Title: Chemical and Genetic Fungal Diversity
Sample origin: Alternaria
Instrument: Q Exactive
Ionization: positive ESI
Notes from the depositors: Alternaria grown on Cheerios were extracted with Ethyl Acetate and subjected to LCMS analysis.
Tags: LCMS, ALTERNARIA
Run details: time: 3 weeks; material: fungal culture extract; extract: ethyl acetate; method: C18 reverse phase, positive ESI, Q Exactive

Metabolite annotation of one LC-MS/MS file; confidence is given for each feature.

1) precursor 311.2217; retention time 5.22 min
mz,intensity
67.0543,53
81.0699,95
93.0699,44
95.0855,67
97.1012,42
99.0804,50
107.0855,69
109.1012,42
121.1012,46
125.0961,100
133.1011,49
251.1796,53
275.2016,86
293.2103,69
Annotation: Ion formula C18H31O4+; adduct and structure open. Class: Fatty Acyls.
Fragment ions: 293.2103: C18H29O3+; 133.1011: C10H13+; 125.0961: C8H13O+; 109.1012: C8H13+; 107.0855: C8H11+; 99.0804: C6H11O+; 97.1012: C7H13+; 95.0855: C7H11+; 93.0699: C7H9+; 81.0699: C6H9+; 67.0543: C5H7+

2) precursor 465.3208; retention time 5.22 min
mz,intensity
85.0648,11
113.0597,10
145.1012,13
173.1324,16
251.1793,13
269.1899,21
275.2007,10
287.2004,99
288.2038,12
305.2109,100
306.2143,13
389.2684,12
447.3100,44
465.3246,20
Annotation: Ion formula C27H45O6+; adduct and structure open. Class: Steroids and steroid derivatives.
Fragment ions: 465.3246: C27H45O6+ precursor; 447.3100: C27H43O5+; 389.2684: C24H37O4+; 305.2109: C19H29O3+; 287.2004: C19H27O2+; 275.2007: C18H27O2+; 251.1793: C19H23+; 173.1324: C13H17+; 145.1012: C11H13+; 113.0597: C6H9O2+; 85.0648: C5H9O+

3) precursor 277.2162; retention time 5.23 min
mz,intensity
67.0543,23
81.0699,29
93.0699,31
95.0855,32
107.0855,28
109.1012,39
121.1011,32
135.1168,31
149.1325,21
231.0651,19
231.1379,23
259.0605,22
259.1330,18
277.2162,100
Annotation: Ion formula C18H29O2+; adduct and structure open. Class: Fatty Acyls.
Fragment ions: 277.2162: C18H29O2+ precursor; 149.1325: C11H17+; 135.1168: C10H15+; 109.1012: C8H13+; 107.0855: C8H11+; 95.0855: C7H11+; 93.0699: C7H9+; 81.0699: C6H9+; 67.0543: C5H7+

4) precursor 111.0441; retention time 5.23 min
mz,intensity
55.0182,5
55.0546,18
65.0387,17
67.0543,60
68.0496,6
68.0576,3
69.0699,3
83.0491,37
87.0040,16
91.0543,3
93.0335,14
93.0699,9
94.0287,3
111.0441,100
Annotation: Ion formula C6H7O2+; adduct and structure open.
Fragment ions: 111.0441: C6H7O2+ precursor; 93.0335: C6H5O+; 83.0491: C5H7O+; 67.0543: C5H7+; 65.0387: C5H5+; 55.0546: C4H7+; 55.0182: C3H3O+

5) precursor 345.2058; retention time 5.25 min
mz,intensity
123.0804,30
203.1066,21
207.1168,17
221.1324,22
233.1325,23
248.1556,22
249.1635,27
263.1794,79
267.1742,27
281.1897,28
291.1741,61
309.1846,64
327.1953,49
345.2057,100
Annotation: Ion formula C21H29O4+; adduct and structure open. Class: Steroids and steroid derivatives.
Structure candidates for C21H28O4 [M+H]+, most likely first: 0.20 Stizophyllin, CC(=O)C1=CCC2C3=CCC4=CC(O)C(O)CC4(C)C3CC(O)C12C; 0.03 CC(=O)C1(O)CCC2C3=CC=C4CC(=O)CCC4(C)C3C(O)CC21C; 0.77 other
Fragment ions: 345.2057: C21H29O4+ precursor; 327.1953: C21H27O3+; 309.1846: C21H25O2+; 291.1741: C21H23O+; 281.1897: C20H25O+; 267.1742: C19H23O+; 263.1794: C20H23+; 249.1635: C19H21+; 248.1556: C19H20+•; 233.1325: C18H17+; 203.1066: C13H15O2+; 123.0804: C8H11O+

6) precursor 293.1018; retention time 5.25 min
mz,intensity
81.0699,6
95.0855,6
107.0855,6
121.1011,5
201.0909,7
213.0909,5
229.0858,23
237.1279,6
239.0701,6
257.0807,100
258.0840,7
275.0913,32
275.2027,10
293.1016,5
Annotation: [M+H]+ of C15H16O6. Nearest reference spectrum Altenuene, COc1cc(O)c2c(c1)C1=CC(O)C(O)CC1(C)OC2=O; the fit is partial, so an isomer is as likely. Belongs to Organoheterocyclic compounds / Benzopyrans.
Fragment ions: 293.1016: C15H17O6+ precursor; 275.0913: C15H15O5+; 257.0807: C15H13O4+; 239.0701: C15H11O3+; 229.0858: C14H13O3+; 213.0909: C14H13O2+; 201.0909: C13H13O2+

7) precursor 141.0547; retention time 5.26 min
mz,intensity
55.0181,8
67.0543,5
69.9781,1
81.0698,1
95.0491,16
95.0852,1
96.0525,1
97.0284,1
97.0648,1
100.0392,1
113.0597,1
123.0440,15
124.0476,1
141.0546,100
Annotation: Ion formula C7H9O3+; adduct and structure open.
Fragment ions: 141.0546: C7H9O3+ precursor; 123.0440: C7H7O2+; 113.0597: C6H9O2+; 97.0648: C6H9O+; 97.0284: C5H5O2+; 95.0491: C6H7O+; 67.0543: C5H7+; 55.0181: C3H3O+

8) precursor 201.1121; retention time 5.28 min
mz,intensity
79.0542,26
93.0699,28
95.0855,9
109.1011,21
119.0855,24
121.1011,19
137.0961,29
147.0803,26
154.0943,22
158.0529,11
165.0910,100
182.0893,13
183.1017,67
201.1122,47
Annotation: Ion formula C10H17O4+; adduct and structure open.
Fragment ions: 201.1122: C10H17O4+ precursor; 183.1017: C10H15O3+; 165.0910: C10H13O2+; 147.0803: C10H11O+; 137.0961: C9H13O+; 119.0855: C9H11+; 109.1011: C8H13+; 95.0855: C7H11+; 93.0699: C7H9+; 79.0542: C6H7+

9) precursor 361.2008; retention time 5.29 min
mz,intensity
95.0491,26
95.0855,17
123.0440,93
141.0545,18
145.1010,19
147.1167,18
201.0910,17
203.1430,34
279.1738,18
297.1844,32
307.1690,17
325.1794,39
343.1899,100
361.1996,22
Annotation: Ion formula C21H29O5+; adduct and structure open. Class: Prenol lipids.
Fragment ions: 361.1996: C21H29O5+ precursor; 343.1899: C21H27O4+; 325.1794: C21H25O3+; 307.1690: C21H23O2+; 297.1844: C20H25O2+; 279.1738: C20H23O+; 203.1430: C14H19O+; 201.0910: C13H13O2+; 147.1167: C11H15+; 145.1010: C11H13+; 141.0545: C7H9O3+; 123.0440: C7H7O2+; 95.0855: C7H11+; 95.0491: C6H7O+

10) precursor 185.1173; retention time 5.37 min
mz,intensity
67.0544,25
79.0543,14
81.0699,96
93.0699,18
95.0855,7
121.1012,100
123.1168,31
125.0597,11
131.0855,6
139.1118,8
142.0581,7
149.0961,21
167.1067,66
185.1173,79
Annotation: Ion formula C10H17O3+; adduct and structure open.
Fragment ions: 185.1173: C10H17O3+ precursor; 167.1067: C10H15O2+; 149.0961: C10H13O+; 139.1118: C9H15O+; 131.0855: C10H11+; 125.0597: C7H9O2+; 123.1168: C9H15+; 95.0855: C7H11+; 93.0699: C7H9+; 81.0699: C6H9+; 79.0543: C6H7+; 67.0544: C5H7+

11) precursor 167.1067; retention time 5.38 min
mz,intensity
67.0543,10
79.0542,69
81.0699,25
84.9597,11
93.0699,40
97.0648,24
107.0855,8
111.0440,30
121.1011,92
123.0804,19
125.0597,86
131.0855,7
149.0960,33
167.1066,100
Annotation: Ion formula C10H15O2+; adduct and structure open.
Fragment ions: 167.1066: C10H15O2+ precursor; 149.0960: C10H13O+; 131.0855: C10H11+; 125.0597: C7H9O2+; 123.0804: C8H11O+; 111.0440: C6H7O2+; 107.0855: C8H11+; 97.0648: C6H9O+; 93.0699: C7H9+; 81.0699: C6H9+; 79.0542: C6H7+; 67.0543: C5H7+

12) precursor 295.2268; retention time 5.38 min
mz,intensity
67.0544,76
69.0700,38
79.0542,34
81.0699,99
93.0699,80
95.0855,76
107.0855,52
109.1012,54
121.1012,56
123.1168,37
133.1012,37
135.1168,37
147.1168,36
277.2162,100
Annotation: Ion formula C18H31O3+; adduct and structure open.
Fragment ions: 277.2162: C18H29O2+; 147.1168: C11H15+; 135.1168: C10H15+; 133.1012: C10H13+; 123.1168: C9H15+; 109.1012: C8H13+; 107.0855: C8H11+; 95.0855: C7H11+; 93.0699: C7H9+; 81.0699: C6H9+; 79.0542: C6H7+; 69.0700: C5H9+; 67.0544: C5H7+

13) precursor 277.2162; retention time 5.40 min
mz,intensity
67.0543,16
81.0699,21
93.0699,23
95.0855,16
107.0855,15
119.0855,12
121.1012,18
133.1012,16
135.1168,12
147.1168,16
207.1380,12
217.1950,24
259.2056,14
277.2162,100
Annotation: Ion formula C18H29O2+; adduct and structure open. Class: Fatty Acyls.
Fragment ions: 277.2162: C18H29O2+ precursor; 259.2056: C18H27O+; 217.1950: C16H25+; 207.1380: C13H19O2+; 147.1168: C11H15+; 135.1168: C10H15+; 133.1012: C10H13+; 119.0855: C9H11+; 107.0855: C8H11+; 95.0855: C7H11+; 93.0699: C7H9+; 81.0699: C6H9+; 67.0543: C5H7+

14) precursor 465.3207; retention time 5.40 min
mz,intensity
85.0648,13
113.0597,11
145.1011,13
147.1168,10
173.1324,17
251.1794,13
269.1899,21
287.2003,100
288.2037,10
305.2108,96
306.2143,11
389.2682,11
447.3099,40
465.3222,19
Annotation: Ion formula C27H45O6+; adduct and structure open. Class: Steroids and steroid derivatives.
Fragment ions: 465.3222: C27H45O6+ precursor; 447.3099: C27H43O5+; 389.2682: C24H37O4+; 305.2108: C19H29O3+; 287.2003: C19H27O2+; 251.1794: C19H23+; 173.1324: C13H17+; 147.1168: C11H15+; 145.1011: C11H13+; 113.0597: C6H9O2+; 85.0648: C5H9O+

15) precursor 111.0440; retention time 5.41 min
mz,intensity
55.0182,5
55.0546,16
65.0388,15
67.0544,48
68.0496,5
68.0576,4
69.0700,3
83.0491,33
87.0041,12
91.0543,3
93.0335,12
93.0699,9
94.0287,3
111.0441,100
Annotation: Ion formula C6H7O2+; adduct and structure open.
Fragment ions: 111.0441: C6H7O2+ precursor; 93.0335: C6H5O+; 83.0491: C5H7O+; 67.0544: C5H7+; 65.0388: C5H5+; 55.0546: C4H7+; 55.0182: C3H3O+

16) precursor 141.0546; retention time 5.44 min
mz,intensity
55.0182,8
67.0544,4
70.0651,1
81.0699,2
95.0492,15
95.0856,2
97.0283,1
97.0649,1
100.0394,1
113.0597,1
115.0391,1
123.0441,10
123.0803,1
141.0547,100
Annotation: Ion formula C7H9O3+; adduct and structure open.
Fragment ions: 141.0547: C7H9O3+ precursor; 123.0441: C7H7O2+; 115.0391: C5H7O3+; 113.0597: C6H9O2+; 97.0649: C6H9O+; 97.0283: C5H5O2+; 95.0492: C6H7O+; 67.0544: C5H7+; 55.0182: C3H3O+

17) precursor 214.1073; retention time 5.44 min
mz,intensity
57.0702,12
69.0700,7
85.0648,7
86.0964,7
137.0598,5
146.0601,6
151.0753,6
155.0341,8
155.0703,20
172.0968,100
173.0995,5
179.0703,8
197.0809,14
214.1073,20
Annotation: Ion formula C10H16NO4+; adduct and structure open.
Fragment ions: 214.1073: C10H16NO4+ precursor; 197.0809: C10H13O4+; 179.0703: C10H11O3+; 172.0968: C8H14NO3+; 155.0703: C8H11O3+; 155.0341: C7H7O4+; 151.0753: C9H11O2+; 146.0601: C9H8NO+; 137.0598: C8H9O2+; 86.0964: C5H12N+; 85.0648: C5H9O+; 69.0700: C5H9+; 57.0702: C4H9+

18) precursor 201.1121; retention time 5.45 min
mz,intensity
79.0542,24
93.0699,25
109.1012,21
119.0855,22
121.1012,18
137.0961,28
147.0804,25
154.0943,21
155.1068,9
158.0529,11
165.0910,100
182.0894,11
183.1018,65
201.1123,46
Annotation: Ion formula C10H17O4+; adduct and structure open.
Fragment ions: 201.1123: C10H17O4+ precursor; 183.1018: C10H15O3+; 165.0910: C10H13O2+; 155.1068: C9H15O2+; 147.0804: C10H11O+; 137.0961: C9H13O+; 119.0855: C9H11+; 109.1012: C8H13+; 93.0699: C7H9+; 79.0542: C6H7+

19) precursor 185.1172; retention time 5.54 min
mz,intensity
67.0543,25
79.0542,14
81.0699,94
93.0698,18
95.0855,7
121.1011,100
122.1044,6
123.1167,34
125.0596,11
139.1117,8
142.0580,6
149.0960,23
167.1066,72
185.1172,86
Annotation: Ion C10H17O3+, likely [M+H]+ of C10H16O3; structure open.
Fragment ions: 185.1172: C10H17O3+ precursor; 167.1066: C10H15O2+; 149.0960: C10H13O+; 139.1117: C9H15O+; 125.0596: C7H9O2+; 123.1167: C9H15+; 95.0855: C7H11+; 93.0698: C7H9+; 81.0699: C6H9+; 79.0542: C6H7+; 67.0543: C5H7+

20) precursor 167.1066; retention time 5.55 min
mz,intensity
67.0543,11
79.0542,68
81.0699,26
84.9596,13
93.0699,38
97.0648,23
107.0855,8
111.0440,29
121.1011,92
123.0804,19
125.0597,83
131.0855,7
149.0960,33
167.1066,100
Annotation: Ion formula C10H15O2+; adduct and structure open.
Fragment ions: 167.1066: C10H15O2+ precursor; 149.0960: C10H13O+; 131.0855: C10H11+; 125.0597: C7H9O2+; 123.0804: C8H11O+; 111.0440: C6H7O2+; 107.0855: C8H11+; 97.0648: C6H9O+; 93.0699: C7H9+; 81.0699: C6H9+; 79.0542: C6H7+; 67.0543: C5H7+

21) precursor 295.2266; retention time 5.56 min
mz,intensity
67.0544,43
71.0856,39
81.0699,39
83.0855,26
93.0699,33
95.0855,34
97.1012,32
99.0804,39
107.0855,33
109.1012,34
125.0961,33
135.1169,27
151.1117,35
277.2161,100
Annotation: Ion formula C18H31O3+; adduct and structure open. Class: Fatty Acyls.
Fragment ions: 277.2161: C18H29O2+; 151.1117: C10H15O+; 135.1169: C10H15+; 125.0961: C8H13O+; 109.1012: C8H13+; 107.0855: C8H11+; 99.0804: C6H11O+; 97.1012: C7H13+; 95.0855: C7H11+; 93.0699: C7H9+; 83.0855: C6H11+; 81.0699: C6H9+; 71.0856: C5H11+; 67.0544: C5H7+

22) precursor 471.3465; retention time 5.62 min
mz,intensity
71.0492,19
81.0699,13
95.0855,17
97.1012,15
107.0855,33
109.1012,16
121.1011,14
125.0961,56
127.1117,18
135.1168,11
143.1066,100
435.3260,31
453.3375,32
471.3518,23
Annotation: Level 3: related to the [M+H-H2O]+ ion of Cycloastragenol, CC(C)(O)C1CCC(C)(C2C(O)CC3(C)C4CC(O)C5C(C)(C)C(O)CCC56CC46CCC23C)O1, with -H2 (-2.0157 Da). Ion formula C30H47O4+. The link is tentative.
Fragment ions: 471.3518: C30H47O4+ precursor; 435.3260: C30H43O2+; 143.1066: C8H15O2+; 135.1168: C10H15+; 127.1117: C8H15O+; 125.0961: C8H13O+; 109.1012: C8H13+; 107.0855: C8H11+; 97.1012: C7H13+; 95.0855: C7H11+; 81.0699: C6H9+; 71.0492: C4H7O+

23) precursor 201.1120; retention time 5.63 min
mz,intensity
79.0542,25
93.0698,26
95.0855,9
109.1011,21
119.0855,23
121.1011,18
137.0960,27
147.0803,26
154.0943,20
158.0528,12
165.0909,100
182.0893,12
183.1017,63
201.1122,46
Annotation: Ion formula C10H17O4+; adduct and structure open.
Fragment ions: 201.1122: C10H17O4+ precursor; 183.1017: C10H15O3+; 165.0909: C10H13O2+; 147.0803: C10H11O+; 137.0960: C9H13O+; 119.0855: C9H11+; 109.1011: C8H13+; 95.0855: C7H11+; 93.0698: C7H9+; 79.0542: C6H7+

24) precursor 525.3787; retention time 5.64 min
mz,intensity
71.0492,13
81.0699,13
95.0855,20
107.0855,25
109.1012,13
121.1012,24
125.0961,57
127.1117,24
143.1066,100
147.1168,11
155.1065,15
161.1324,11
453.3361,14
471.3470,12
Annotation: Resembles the [M+H]+ spectrum of Cycloastragenol (CC(C)(O)C1CCC(C)(C2C(O)CC3(C)C4CC(O)C5C(C)(C)C(O)CCC56CC46CCC23C)O1, m/z 491.3731); the precursor differs by +H2O2. Ion C30H53O7+, neutral C30H52O7. The link is tentative.
Fragment ions: 471.3470: C30H47O4+; 453.3361: C30H45O3+; 155.1065: C9H15O2+; 147.1168: C11H15+; 143.1066: C8H15O2+; 127.1117: C8H15O+; 125.0961: C8H13O+; 109.1012: C8H13+; 107.0855: C8H11+; 95.0855: C7H11+; 81.0699: C6H9+; 71.0492: C4H7O+

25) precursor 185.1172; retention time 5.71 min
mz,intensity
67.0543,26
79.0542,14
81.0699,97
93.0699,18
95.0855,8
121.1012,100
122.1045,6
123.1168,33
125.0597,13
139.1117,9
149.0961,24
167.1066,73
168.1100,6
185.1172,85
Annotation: Ion C10H17O3+, likely [M+H]+ of C10H16O3; structure open.
Fragment ions: 185.1172: C10H17O3+ precursor; 167.1066: C10H15O2+; 149.0961: C10H13O+; 139.1117: C9H15O+; 125.0597: C7H9O2+; 123.1168: C9H15+; 95.0855: C7H11+; 93.0699: C7H9+; 81.0699: C6H9+; 79.0542: C6H7+; 67.0543: C5H7+

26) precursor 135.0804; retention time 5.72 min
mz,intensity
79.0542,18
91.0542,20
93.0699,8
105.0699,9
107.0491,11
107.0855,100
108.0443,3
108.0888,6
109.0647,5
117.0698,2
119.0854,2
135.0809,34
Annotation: Ion formula C9H11O+; adduct and structure open. Class: Benzene and substituted derivatives.
Fragment ions: 135.0809: C9H11O+ precursor; 109.0647: C7H9O+; 107.0855: C8H11+; 107.0491: C7H7O+; 105.0699: C8H9+; 93.0699: C7H9+; 91.0542: C7H7+; 79.0542: C6H7+

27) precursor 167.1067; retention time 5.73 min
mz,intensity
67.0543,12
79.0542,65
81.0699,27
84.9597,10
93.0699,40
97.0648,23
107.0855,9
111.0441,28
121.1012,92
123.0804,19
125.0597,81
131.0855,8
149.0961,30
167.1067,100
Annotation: Ion formula C10H15O2+; adduct and structure open.
Fragment ions: 167.1067: C10H15O2+ precursor; 149.0961: C10H13O+; 131.0855: C10H11+; 125.0597: C7H9O2+; 123.0804: C8H11O+; 111.0441: C6H7O2+; 107.0855: C8H11+; 97.0648: C6H9O+; 93.0699: C7H9+; 81.0699: C6H9+; 79.0542: C6H7+; 67.0543: C5H7+

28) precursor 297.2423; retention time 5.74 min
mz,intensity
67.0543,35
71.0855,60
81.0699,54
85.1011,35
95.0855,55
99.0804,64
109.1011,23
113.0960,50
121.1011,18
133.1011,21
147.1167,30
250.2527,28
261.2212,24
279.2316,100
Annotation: Ion formula C18H33O3+; adduct and structure open.
Fragment ions: 279.2316: C18H31O2+; 261.2212: C18H29O+; 147.1167: C11H15+; 133.1011: C10H13+; 113.0960: C7H13O+; 109.1011: C8H13+; 99.0804: C6H11O+; 95.0855: C7H11+; 85.1011: C6H13+; 81.0699: C6H9+; 71.0855: C5H11+; 67.0543: C5H7+

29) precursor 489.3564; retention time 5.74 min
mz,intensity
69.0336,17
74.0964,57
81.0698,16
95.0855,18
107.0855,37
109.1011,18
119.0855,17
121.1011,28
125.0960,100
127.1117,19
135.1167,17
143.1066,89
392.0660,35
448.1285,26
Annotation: Ion formula C30H49O5+; adduct and structure open. Class: Prenol lipids.
Fragment ions: 143.1066: C8H15O2+; 135.1167: C10H15+; 127.1117: C8H15O+; 125.0960: C8H13O+; 119.0855: C9H11+; 109.1011: C8H13+; 107.0855: C8H11+; 95.0855: C7H11+; 81.0698: C6H9+; 69.0336: C4H5O+

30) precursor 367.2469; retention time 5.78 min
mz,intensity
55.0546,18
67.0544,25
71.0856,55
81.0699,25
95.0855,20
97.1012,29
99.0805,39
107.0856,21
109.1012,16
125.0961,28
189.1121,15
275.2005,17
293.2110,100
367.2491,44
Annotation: Ion formula C21H35O5+; adduct and structure open.
Fragment ions: 367.2491: C21H35O5+ precursor; 293.2110: C18H29O3+; 275.2005: C18H27O2+; 189.1121: C9H17O4+; 125.0961: C8H13O+; 109.1012: C8H13+; 107.0856: C8H11+; 99.0805: C6H11O+; 97.1012: C7H13+; 95.0855: C7H11+; 81.0699: C6H9+; 71.0856: C5H11+; 67.0544: C5H7+; 55.0546: C4H7+
